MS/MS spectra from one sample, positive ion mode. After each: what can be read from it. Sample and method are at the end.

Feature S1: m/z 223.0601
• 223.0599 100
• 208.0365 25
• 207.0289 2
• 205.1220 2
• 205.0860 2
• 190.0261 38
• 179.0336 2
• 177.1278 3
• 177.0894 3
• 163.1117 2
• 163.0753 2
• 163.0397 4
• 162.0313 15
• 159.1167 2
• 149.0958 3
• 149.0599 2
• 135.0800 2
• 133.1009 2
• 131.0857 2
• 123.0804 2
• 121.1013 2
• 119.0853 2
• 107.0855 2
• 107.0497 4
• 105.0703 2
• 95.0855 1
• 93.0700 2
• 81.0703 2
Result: Ion C11H11O5+, likely [M+H]+ of C11H10O5; structure open. Estimated probability 0.99. RT = 4.5 min.
Peaks: 93.0700 = C7H9+; 105.0703 = C8H9+; 107.0497 = C7H7O+; 107.0855 = C8H11+; 123.0804 = C8H11O+ (loss of C3O4); 135.0800 = C9H11O+ (loss of C2O4); 149.0599 = C9H9O2+ (loss of C2H2O3); 162.0313 = C9H6O3+•; 163.0397 = C9H7O3+ (loss of C2H4O2); 179.0336 = C9H7O4+ (loss of C2H4O); 190.0261 = C10H6O4+•; 207.0289 = C10H7O5+ (loss of CH4); 208.0365 = C10H8O5+•; 223.0599 = C11H11O5+ (precursor)
Ranked candidates for C11H10O5 [M+H]+: 6% Fraxidin, COc1cc2ccc(=O)oc2c(O)c1OC; 5% Isofraxidin, COc1cc2ccc(=O)oc2c(OC)c1O; 3% 6-hydroxy-7,8-dimethoxycoumarin, COc1c(O)cc2ccc(=O)oc2c1OC; 86% not listed

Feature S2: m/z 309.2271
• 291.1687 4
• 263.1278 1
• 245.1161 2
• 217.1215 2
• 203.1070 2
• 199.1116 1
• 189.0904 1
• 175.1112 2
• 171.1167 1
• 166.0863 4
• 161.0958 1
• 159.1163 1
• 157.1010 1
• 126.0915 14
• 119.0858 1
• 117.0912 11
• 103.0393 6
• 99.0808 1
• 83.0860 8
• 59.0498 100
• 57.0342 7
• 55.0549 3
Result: Ion C15H33O6+, likely [M+H]+ of C15H32O6; structure open. Estimated probability 0.96. RT = 4.6 min.
Peaks: 57.0342 = C3H5O+; 59.0498 = C3H7O+; 83.0860 = C6H11+; 103.0393 = C4H7O3+; 117.0912 = C6H13O2+
Ranked candidates for C15H32O6 [M+H]+: 28% PPG (5), CC(O)COC(C)COC(C)COC(C)COC(C)CO; 8% CC(O)COCC(C)OC(C)COCC(C)OC(C)CO; 4% CC(O)COC(C)COCC(C)OCC(C)OCC(C)O; 3% OCCCOCCCOCCCOCCCOCCCO; 57% not listed

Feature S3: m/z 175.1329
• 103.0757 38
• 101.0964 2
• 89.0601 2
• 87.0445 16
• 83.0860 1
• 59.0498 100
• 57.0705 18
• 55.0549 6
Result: Composition C9H19O3+; not identified further. Estimated probability 1.00. RT = 4.7 min.
Peaks: 55.0549 = C4H7+; 57.0705 = C4H9+; 59.0498 = C3H7O+; 87.0445 = C4H7O2+ (loss of C5H12O); 103.0757 = C5H11O2+ (loss of C4H8O)

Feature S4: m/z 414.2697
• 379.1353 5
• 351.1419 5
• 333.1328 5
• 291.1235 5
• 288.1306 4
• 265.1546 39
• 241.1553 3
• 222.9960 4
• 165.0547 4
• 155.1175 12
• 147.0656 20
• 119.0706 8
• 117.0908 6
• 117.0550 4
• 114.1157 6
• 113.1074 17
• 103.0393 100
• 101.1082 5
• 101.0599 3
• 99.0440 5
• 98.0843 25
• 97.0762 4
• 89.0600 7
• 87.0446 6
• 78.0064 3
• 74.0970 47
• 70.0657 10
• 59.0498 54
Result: Composition C18H40NO9+; not identified further. Estimated probability 0.96. RT = 4.7 min.
Peaks: 59.0498 = C3H7O+; 87.0446 = C4H7O2+; 89.0600 = C4H9O2+; 99.0440 = C5H7O2+; 103.0393 = C4H7O3+; 117.0550 = C5H9O3+; 117.0908 = C6H13O2+; 119.0706 = C5H11O3+; 147.0656 = C6H11O4+

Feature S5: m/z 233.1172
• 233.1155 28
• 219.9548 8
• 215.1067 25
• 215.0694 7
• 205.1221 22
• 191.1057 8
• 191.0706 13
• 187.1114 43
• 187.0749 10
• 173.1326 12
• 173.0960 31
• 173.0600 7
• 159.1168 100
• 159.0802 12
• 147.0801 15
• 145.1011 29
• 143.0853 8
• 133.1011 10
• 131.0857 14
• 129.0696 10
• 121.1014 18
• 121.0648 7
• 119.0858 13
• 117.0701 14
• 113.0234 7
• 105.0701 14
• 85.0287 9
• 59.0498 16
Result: Composition C14H17O3+; not identified further. Estimated probability 1.00. RT = 4.5 min.
Peaks: 59.0498 = C3H7O+; 85.0287 = C4H5O2+; 105.0701 = C8H9+; 113.0234 = C5H5O3+; 117.0701 = C9H9+; 119.0858 = C9H11+; 121.0648 = C8H9O+; 121.1014 = C9H13+; 129.0696 = C10H9+; 131.0857 = C10H11+; 133.1011 = C10H13+; 143.0853 = C11H11+ (loss of C3H6O3); 145.1011 = C11H13+ (loss of C3H4O3); 147.0801 = C10H11O+ (loss of C4H6O2); 159.0802 = C11H11O+ (loss of C3H6O2); 159.1168 = C12H15+ (loss of C2H2O3); 173.0600 = C11H9O2+ (loss of C3H8O); 173.0960 = C12H13O+ (loss of C2H4O2); 187.0749 = C12H11O2+ (loss of C2H6O); 187.1114 = C13H15O+ (loss of CH2O2); 191.0706 = C11H11O3+ (loss of C3H6); 205.1221 = C13H17O2+ (loss of CO); 215.1067 = C14H15O2+ (loss of H2O); 233.1155 = C14H17O3+ (precursor)

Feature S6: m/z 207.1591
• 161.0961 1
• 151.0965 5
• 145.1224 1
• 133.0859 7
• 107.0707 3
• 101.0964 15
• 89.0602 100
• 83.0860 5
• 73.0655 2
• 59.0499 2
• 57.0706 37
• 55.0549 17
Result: C10H22O4, seen as [M+H]+; assigned to Triethylene glycol monobutyl ether, CCCCOCCOCCOCCO. Estimated probability 0.92. RT = 4.4 min.
Peaks: 55.0549 = C4H7+; 57.0706 = C4H9+; 83.0860 = C6H11+; 89.0602 = C4H9O2+; 101.0964 = C6H13O+; 133.0859 = C6H13O3+ (loss of C4H10O); 151.0965 = C6H15O4+ (loss of C4H8)
Ranked candidates for C10H22O4 [M+H]+: 92% Triethylene glycol monobutyl ether, CCCCOCCOCCOCCO; 8% not listed

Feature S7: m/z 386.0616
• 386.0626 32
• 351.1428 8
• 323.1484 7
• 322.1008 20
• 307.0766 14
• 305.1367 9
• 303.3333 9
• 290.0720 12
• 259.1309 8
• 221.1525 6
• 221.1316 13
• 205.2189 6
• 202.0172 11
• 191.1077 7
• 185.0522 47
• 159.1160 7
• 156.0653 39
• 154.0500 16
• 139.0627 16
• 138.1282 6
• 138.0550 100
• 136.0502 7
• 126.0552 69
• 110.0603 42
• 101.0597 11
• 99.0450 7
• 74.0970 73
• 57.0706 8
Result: Ion C15H14F2N3O5S+, likely [M+H]+ of C15H13F2N3O5S; structure open. Estimated probability 0.90. RT = 4.6 min.
Peaks: 57.0706 = C4H9+; 99.0450 = C5H7O2+; 101.0597 = C5H9O2+; 126.0552 = C6H8NO2+; 136.0502 = C6H6N3O+; 138.0550 = C7H8NO2+; 139.0627 = C7H9NO2+•; 185.0522 = C8H7F2N2O+; 202.0172 = C7H8NO4S+; 307.0766 = C14H11F2N3O3+•; 322.1008 = C15H14F2N3O3+ (loss of O2S); 386.0626 = C15H14F2N3O5S+ (precursor)
Ranked candidates for C15H13F2N3O5S [M+H]+: 18% COc1c(CS(=O)(=O)c2nc3ccc(OC(F)F)cc3[nH]2)[nH]ccc1=O (in silico); 82% not listed

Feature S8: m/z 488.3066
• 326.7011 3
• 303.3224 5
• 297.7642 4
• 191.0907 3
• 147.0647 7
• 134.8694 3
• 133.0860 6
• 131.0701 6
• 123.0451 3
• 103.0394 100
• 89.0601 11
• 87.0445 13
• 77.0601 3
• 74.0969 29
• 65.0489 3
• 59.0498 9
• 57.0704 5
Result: Composition C21H46NO11+; not identified further. Estimated probability 0.99. RT = 4.6 min.
Peaks: 57.0704 = C4H9+; 59.0498 = C3H7O+; 87.0445 = C4H7O2+; 89.0601 = C4H9O2+; 103.0394 = C4H7O3+; 131.0701 = C6H11O3+; 133.0860 = C6H13O3+; 147.0647 = C6H11O4+

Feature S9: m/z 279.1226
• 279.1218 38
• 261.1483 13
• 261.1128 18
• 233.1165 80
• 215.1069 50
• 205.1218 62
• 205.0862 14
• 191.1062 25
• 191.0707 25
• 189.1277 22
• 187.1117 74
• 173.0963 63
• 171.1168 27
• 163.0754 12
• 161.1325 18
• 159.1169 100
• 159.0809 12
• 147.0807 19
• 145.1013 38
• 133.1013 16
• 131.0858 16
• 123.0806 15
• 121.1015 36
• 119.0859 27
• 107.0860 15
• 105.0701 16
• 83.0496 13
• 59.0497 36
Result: Ion C15H19O5+, likely [M+H]+ of C15H18O5; structure open. Estimated probability 0.94. RT = 4.5 min.
Peaks: 59.0497 = C3H7O+; 83.0496 = C5H7O+; 105.0701 = C8H9+; 107.0860 = C8H11+; 119.0859 = C9H11+; 121.1015 = C9H13+; 123.0806 = C8H11O+; 131.0858 = C10H11+; 133.1013 = C10H13+; 145.1013 = C11H13+; 147.0807 = C10H11O+; 159.0809 = C11H11O+; 159.1169 = C12H15+; 161.1325 = C12H17+; 163.0754 = C10H11O2+; 171.1168 = C13H15+; 173.0963 = C12H13O+; 187.1117 = C13H15O+ (loss of C2H4O4); 189.1277 = C13H17O+ (loss of C2H2O4); 191.0707 = C11H11O3+ (loss of C4H8O2); 191.1062 = C12H15O2+ (loss of C3H4O3); 205.0862 = C12H13O3+ (loss of C3H6O2); 205.1218 = C13H17O2+ (loss of C2H2O3); 215.1069 = C14H15O2+ (loss of CH2O2 + H2O); 233.1165 = C14H17O3+ (loss of CH2O2); 261.1128 = C15H17O4+ (loss of H2O); 279.1218 = C15H19O5+ (precursor)

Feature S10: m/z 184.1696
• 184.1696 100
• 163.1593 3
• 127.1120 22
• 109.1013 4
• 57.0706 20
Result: Composition C11H22NO+; not identified further. Estimated probability 1.00. RT = 4.7 min.
Peaks: 57.0706 = C4H9+; 109.1013 = C8H13+ (loss of C3H9NO); 127.1120 = C8H15O+ (loss of C3H7N); 184.1696 = C11H22NO+ (precursor)

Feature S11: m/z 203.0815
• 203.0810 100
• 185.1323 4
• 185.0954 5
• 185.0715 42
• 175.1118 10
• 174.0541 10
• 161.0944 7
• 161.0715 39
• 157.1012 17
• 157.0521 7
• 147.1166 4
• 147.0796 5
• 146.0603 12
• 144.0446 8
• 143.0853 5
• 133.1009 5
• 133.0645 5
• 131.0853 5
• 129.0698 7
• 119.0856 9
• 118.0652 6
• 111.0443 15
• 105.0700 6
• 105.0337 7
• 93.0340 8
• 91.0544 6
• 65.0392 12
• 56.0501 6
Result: Composition C11H11N2O2+; not identified further. Estimated probability 1.00. RT = 4.7 min.
Peaks: 56.0501 = C3H6N+; 65.0392 = C5H5+; 91.0544 = C7H7+; 93.0340 = C6H5O+; 105.0337 = C7H5O+ (loss of C4H6N2O); 105.0700 = C8H9+ (loss of C3H2N2O2); 111.0443 = C6H7O2+ (loss of C5H4N2); 118.0652 = C8H8N+ (loss of C3H3NO2); 119.0856 = C9H11+ (loss of C2N2O2); 129.0698 = C10H9+ (loss of CH2N2O2); 131.0853 = C10H11+ (loss of CN2O2); 133.0645 = C9H9O+ (loss of C2H2N2O); 144.0446 = C9H6NO+ (loss of C2H5NO); 146.0603 = C9H8NO+ (loss of C2H3NO); 157.0521 = C10H7NO+•; 161.0715 = C9H9N2O+ (loss of C2H2O); 185.0715 = C11H9N2O+ (loss of H2O); 203.0810 = C11H11N2O2+ (precursor)
Ranked candidates for C11H10N2O2 [M+H]+: 14% Vasicinone, O=c1c2ccccc2nc2n1CCC2O; 86% not listed

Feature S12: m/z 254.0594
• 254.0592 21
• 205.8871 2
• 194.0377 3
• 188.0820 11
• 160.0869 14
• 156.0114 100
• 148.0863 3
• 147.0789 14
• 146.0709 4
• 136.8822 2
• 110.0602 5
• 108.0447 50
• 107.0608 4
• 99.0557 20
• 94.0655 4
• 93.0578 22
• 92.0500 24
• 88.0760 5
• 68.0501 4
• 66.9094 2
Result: Ion C10H12N3O3S+, likely [M+H]+ of C10H11N3O3S; structure open. Estimated probability 1.00. RT = 4.5 min.
Peaks: 68.0501 = C4H6N+; 92.0500 = C6H6N+; 93.0578 = C6H7N+•; 94.0655 = C6H8N+; 99.0557 = C4H7N2O+; 108.0447 = C6H6NO+; 110.0602 = C6H8NO+; 147.0789 = C8H9N3+•; 156.0114 = C6H6NO2S+ (loss of C4H6N2O); 160.0869 = C9H10N3+ (loss of CH2O3S); 188.0820 = C10H10N3O+ (loss of H2O2S); 254.0592 = C10H12N3O3S+ (precursor)

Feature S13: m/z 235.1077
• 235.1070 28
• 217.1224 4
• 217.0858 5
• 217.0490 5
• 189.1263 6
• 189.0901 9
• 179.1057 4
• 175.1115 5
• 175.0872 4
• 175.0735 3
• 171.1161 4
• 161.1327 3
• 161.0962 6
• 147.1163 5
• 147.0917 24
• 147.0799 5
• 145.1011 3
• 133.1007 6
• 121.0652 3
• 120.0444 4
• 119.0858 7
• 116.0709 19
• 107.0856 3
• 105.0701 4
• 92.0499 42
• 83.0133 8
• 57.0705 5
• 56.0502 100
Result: Composition C12H15N2O3+; not identified further. Estimated probability 0.99. RT = 4.7 min.
Peaks: 56.0502 = C3H6N+; 57.0705 = C4H9+; 83.0133 = C4H3O2+; 92.0499 = C6H6N+; 105.0701 = C8H9+; 116.0709 = C5H10NO2+; 119.0858 = C9H11+; 133.1007 = C10H13+; 147.0799 = C10H11O+ (loss of C2H4N2O2); 147.0917 = C9H11N2+ (loss of C3H4O3); 147.1163 = C11H15+ (loss of CN2O3); 161.0962 = C11H13O+ (loss of CH2N2O2); 175.0872 = C10H11N2O+ (loss of C2H4O2); 235.1070 = C12H15N2O3+ (precursor)

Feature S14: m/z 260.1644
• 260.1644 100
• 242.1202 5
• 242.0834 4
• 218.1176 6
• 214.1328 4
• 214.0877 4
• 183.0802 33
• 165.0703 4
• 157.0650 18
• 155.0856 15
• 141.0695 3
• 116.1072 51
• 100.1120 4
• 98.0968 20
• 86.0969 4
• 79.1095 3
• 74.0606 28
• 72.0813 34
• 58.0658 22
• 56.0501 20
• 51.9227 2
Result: Ion C16H22NO2+, likely [M+H]+ of C16H21NO2; structure open. Class: Naphthalenes. Estimated probability 1.00. RT = 4.5 min.
Peaks: 56.0501 = C3H6N+; 58.0658 = C3H8N+; 72.0813 = C4H10N+; 74.0606 = C3H8NO+; 86.0969 = C5H12N+; 98.0968 = C6H12N+; 100.1120 = C6H14N+; 116.1072 = C6H14NO+; 141.0695 = C11H9+; 155.0856 = C12H11+; 157.0650 = C11H9O+; 165.0703 = C13H9+ (loss of C3H13NO2); 183.0802 = C13H11O+ (loss of C3H11NO); 218.1176 = C13H16NO2+ (loss of C3H6); 260.1644 = C16H22NO2+ (precursor)

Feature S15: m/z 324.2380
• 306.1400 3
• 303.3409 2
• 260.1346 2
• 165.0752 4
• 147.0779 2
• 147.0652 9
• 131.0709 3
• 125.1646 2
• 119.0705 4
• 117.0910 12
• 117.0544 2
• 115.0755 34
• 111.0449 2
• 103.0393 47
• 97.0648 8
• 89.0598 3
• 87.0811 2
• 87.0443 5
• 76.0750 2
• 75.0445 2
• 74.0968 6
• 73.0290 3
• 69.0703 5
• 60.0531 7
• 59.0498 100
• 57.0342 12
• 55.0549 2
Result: Ion C15H34NO6+, likely [M+NH4]+ of C15H30O6; structure open. Estimated probability 0.98. RT = 4.7 min.
Peaks: 57.0342 = C3H5O+; 59.0498 = C3H7O+; 69.0703 = C5H9+; 87.0443 = C4H7O2+; 97.0648 = C6H9O+; 103.0393 = C4H7O3+; 115.0755 = C6H11O2+; 117.0910 = C6H13O2+; 119.0705 = C5H11O3+; 147.0652 = C6H11O4+

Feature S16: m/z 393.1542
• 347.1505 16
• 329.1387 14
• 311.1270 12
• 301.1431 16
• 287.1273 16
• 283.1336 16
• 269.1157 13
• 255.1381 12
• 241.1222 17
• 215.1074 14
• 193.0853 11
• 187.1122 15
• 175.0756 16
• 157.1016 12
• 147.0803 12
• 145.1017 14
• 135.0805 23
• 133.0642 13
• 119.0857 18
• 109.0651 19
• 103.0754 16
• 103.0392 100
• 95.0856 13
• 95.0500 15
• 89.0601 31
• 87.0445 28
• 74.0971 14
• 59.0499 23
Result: Ion C20H25O8+, likely [M+H]+ of C20H24O8; structure open. Estimated probability 0.95. RT = 4.5 min.
Peaks: 59.0499 = C3H7O+; 87.0445 = C4H7O2+; 89.0601 = C4H9O2+; 95.0500 = C6H7O+; 95.0856 = C7H11+; 103.0392 = C4H7O3+; 103.0754 = C5H11O2+; 109.0651 = C7H9O+; 119.0857 = C9H11+; 133.0642 = C9H9O+; 135.0805 = C9H11O+; 145.1017 = C11H13+; 147.0803 = C10H11O+; 157.1016 = C12H13+; 175.0756 = C11H11O2+; 187.1122 = C13H15O+; 193.0853 = C11H13O3+; 215.1074 = C14H15O2+; 241.1222 = C16H17O2+; 255.1381 = C17H19O2+; 283.1336 = C18H19O3+; 287.1273 = C17H19O4+; 301.1431 = C18H21O4+ (loss of C2H4O4); 329.1387 = C19H21O5+ (loss of CH2O2 + H2O)
Ranked candidates for C20H24O8 [M+H]+: 7% CC1C(=O)OC2CC34C5CC(C(C)(C)C)C36C(OC(=O)C6O)OC4(C(=O)O5)C21; 4% CC1C(=O)OC2CC34C5CC(C(C)(C)C)C36CC(=O)OC6OC4(C(=O)O5)C21O; 4% CC1C(=O)OC2C1C13OC4OC(=O)CC45C(C(C)(C)C)CC(OC1=O)C35C2O; 85% not listed

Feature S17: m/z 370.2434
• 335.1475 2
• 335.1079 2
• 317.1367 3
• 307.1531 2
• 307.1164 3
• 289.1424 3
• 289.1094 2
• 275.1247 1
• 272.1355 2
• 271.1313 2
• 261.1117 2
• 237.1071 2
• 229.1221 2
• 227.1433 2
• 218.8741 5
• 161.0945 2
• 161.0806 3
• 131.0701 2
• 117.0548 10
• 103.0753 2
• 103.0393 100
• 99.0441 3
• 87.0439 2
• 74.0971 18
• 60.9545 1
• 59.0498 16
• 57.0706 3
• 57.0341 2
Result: Ion C16H36NO8+, likely [M+NH4]+ of C16H32O8; structure open. Estimated probability 0.93. RT = 4.6 min.
Peaks: 59.0498 = C3H7O+; 103.0393 = C4H7O3+; 117.0548 = C5H9O3+
Ranked candidates for C16H32O8 [M+NH4]+: 19% CC(C)(C)OC(=O)COCCOCCOCCOCCOCCO; 81% not listed

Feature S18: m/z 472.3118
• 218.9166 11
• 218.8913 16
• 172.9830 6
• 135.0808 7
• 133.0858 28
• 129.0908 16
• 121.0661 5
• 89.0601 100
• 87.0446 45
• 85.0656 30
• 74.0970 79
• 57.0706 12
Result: Composition C21H46NO10+; not identified further. Estimated probability 1.00. RT = 4.7 min.
Peaks: 57.0706 = C4H9+; 85.0656 = C5H9O+; 87.0446 = C4H7O2+; 89.0601 = C4H9O2+; 129.0908 = C7H13O2+; 133.0858 = C6H13O3+; 135.0808 = C9H11O+

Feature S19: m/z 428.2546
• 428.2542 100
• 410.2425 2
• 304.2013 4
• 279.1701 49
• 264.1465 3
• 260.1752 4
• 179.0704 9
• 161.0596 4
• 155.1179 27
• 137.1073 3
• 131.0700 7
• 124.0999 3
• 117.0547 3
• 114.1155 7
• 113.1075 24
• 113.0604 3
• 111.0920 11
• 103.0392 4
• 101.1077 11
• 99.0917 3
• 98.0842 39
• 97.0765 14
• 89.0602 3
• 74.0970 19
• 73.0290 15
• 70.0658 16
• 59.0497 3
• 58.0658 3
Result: [M+H]+ of C24H33N3O4. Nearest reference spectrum Ranolazine, C(O)(COc1ccccc1OC)CN1CCN(CC(=O)Nc2c(C)cccc2C)CC1; the fit is partial, so an isomer is as likely. RT = 4.6 min.
Peaks: 58.0658 = C3H8N+; 70.0658 = C4H8N+; 97.0765 = C5H9N2+; 99.0917 = C5H11N2+; 101.1077 = C5H13N2+; 111.0920 = C6H11N2+; 113.1075 = C6H13N2+; 137.1073 = C8H13N2+; 155.1179 = C8H15N2O+; 161.0596 = C10H9O2+; 179.0704 = C10H11O3+; 260.1752 = C15H22N3O+; 279.1701 = C15H23N2O3+; 428.2542 = C24H34N3O4+ (precursor)

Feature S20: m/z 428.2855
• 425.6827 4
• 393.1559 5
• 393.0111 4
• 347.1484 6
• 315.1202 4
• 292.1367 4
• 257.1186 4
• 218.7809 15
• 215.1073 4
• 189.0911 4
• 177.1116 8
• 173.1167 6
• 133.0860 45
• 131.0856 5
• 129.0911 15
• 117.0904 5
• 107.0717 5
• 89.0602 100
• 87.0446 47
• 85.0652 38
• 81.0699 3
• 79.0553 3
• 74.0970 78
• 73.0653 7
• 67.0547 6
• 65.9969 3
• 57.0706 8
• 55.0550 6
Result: Composition C19H42NO9+; not identified further. Class: Organooxygen compounds. Estimated probability 0.97. RT = 4.5 min.
Peaks: 55.0550 = C4H7+; 57.0706 = C4H9+; 67.0547 = C5H7+; 73.0653 = C4H9O+; 85.0652 = C5H9O+; 87.0446 = C4H7O2+; 89.0602 = C4H9O2+; 117.0904 = C6H13O2+; 129.0911 = C7H13O2+; 131.0856 = C10H11+; 133.0860 = C6H13O3+; 173.1167 = C9H17O3+; 177.1116 = C8H17O4+

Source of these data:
Source given for the study: environmental samples
MS platform: Q Exactive HF
Preparation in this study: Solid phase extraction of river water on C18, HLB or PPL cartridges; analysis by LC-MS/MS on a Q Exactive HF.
Sample: extract: HLB solid phase extraction; material: river water dissolved organic matter
Title: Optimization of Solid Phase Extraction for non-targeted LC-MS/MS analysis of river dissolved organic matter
